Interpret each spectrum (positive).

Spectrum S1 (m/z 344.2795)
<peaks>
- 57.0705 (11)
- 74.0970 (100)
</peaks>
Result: The ion is C19H38NO4+. Confidence 0.93. tR 3.7 min.
Fragment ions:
57.0705 = C4H9+
74.0970 = C4H12N+

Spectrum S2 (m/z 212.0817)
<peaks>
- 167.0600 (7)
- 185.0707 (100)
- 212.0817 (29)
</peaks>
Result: Ion C12H10N3O+, likely [M+H]+ of C12H9N3O; structure open. Confidence 0.99. tR 3.9 min.
Fragment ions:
167.0600 = C11H7N2+ loss of CH3NO
185.0707 = C11H9N2O+ loss of HCN
212.0817 = C12H10N3O+ precursor
Candidates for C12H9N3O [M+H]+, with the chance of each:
9H-Pyrido[3,4-b]indole-1-carboxamide, NC(=O)c1nccc2c1[nH]c1ccccc12, p=25%
9H-pyrido[3,4-b]indole-3-carboxamide, NC(=O)c1cc2c(cn1)[nH]c1ccccc12, p=12%
other, p=63%

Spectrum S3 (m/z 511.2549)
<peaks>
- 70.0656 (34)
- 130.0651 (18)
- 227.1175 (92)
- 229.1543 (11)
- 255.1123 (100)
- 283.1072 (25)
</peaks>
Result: Ion C27H35N4O6+, likely [M+H]+ of C27H34N4O6; structure open. Confidence 0.95. tR 3.7 min.
Fragment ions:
70.0656 = C4H8N+
130.0651 = C9H8N+
227.1175 = C14H15N2O+
229.1543 = C11H21N2O3+
255.1123 = C15H15N2O2+
283.1072 = C16H15N2O3+

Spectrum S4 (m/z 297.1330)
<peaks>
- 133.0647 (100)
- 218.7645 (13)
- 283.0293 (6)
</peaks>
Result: Ion C15H21O6+, likely [M+H]+ of C15H20O6; structure open. Likely class: Benzene and substituted derivatives. Confidence 0.92. tR 3.8 min.
Fragment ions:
133.0647 = C9H9O+ loss of C6H12O5

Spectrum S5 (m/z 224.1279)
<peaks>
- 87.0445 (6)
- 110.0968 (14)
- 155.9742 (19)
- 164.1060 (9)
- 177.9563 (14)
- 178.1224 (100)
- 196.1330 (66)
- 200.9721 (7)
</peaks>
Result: The ion is C12H18NO3+. Confidence 1.00. tR 3.7 min.
Fragment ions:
87.0445 = C4H7O2+ loss of C8H11NO
110.0968 = C7H12N+ loss of C5H6O3
178.1224 = C11H16NO+ loss of CH2O2
196.1330 = C11H18NO2+ loss of CO

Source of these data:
Species: Bacillus subtilis
Instrument: Q Exactive HF
Preparation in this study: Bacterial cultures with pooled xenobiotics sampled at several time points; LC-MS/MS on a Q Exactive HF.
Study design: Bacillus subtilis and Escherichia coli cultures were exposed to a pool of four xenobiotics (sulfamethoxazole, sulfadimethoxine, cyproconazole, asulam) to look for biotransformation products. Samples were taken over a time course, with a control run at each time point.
Time: time point 0
Method: Q Exactive HF
Project: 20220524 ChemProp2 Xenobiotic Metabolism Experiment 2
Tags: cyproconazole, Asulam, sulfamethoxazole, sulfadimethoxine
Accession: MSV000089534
